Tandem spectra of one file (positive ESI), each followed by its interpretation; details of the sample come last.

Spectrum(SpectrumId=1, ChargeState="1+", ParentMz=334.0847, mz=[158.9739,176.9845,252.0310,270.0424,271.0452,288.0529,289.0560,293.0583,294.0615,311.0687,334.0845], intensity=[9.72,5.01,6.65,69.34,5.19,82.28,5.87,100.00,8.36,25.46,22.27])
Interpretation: Not annotated. Retention time: 4.2 min.

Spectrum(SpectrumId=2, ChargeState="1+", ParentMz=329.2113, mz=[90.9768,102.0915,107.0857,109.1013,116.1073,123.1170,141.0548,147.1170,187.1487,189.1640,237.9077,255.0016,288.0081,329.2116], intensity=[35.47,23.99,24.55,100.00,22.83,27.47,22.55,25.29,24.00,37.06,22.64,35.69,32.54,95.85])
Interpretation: Composition C21H29O3+; not identified further. (p = 1.00). Retention time: 4.2 min.
Peak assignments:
  m/z 329.2116 C21H29O3+ (precursor)
  m/z 189.1640 C14H21+ (C7H8O3 lost)
  m/z 187.1487 C14H19+ (C7H10O3 lost)
  m/z 147.1170 C11H15+ (C10H14O3 lost)
  m/z 141.0548 C7H9O3+ (C14H20 lost)
  m/z 123.1170 C9H15+
  m/z 109.1013 C8H13+
  m/z 107.0857 C8H11+

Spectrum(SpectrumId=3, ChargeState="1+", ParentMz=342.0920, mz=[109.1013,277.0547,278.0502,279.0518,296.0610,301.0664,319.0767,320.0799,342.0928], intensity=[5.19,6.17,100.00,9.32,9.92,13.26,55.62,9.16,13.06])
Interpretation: No confident match or formula. Retention time: 4.3 min.

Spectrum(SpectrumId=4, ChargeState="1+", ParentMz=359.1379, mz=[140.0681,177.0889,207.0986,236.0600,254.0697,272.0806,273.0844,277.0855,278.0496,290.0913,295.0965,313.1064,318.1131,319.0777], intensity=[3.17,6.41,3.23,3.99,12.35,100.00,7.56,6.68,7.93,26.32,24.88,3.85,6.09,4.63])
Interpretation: Unassigned. Retention time: 4.3 min.

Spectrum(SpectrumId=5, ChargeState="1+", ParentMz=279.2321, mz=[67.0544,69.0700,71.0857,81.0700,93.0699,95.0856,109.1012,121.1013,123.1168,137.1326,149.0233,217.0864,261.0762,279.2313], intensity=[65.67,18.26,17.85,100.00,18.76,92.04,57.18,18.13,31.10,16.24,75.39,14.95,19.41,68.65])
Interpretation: Composition C18H31O2+; not identified further. (p = 1.00). Retention time: 4.3 min.
Peak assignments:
  m/z 279.2313 C18H31O2+ (precursor)
  m/z 137.1326 C10H17+ (C8H14O2 lost)
  m/z 123.1168 C9H15+ (C9H16O2 lost)
  m/z 121.1013 C9H13+ (C9H18O2 lost)
  m/z 109.1012 C8H13+ (C10H18O2 lost)
  m/z 95.0856 C7H11+ (C11H20O2 lost)
  m/z 93.0699 C7H9+ (C11H22O2 lost)
  m/z 81.0700 C6H9+ (C12H22O2 lost)
  m/z 71.0857 C5H11+
  m/z 69.0700 C5H9+
  m/z 67.0544 C5H7+

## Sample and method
Mass spectrometer: Q Exactive
Study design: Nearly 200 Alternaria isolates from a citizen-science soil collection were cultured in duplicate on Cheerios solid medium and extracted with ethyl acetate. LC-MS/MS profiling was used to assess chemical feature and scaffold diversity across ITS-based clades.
Material: fungal culture extract
Run type: medium control
Method: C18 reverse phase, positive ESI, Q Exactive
Time: 3 weeks
Extract: ethyl acetate
Study: Chemical and Genetic Fungal Diversity
Repository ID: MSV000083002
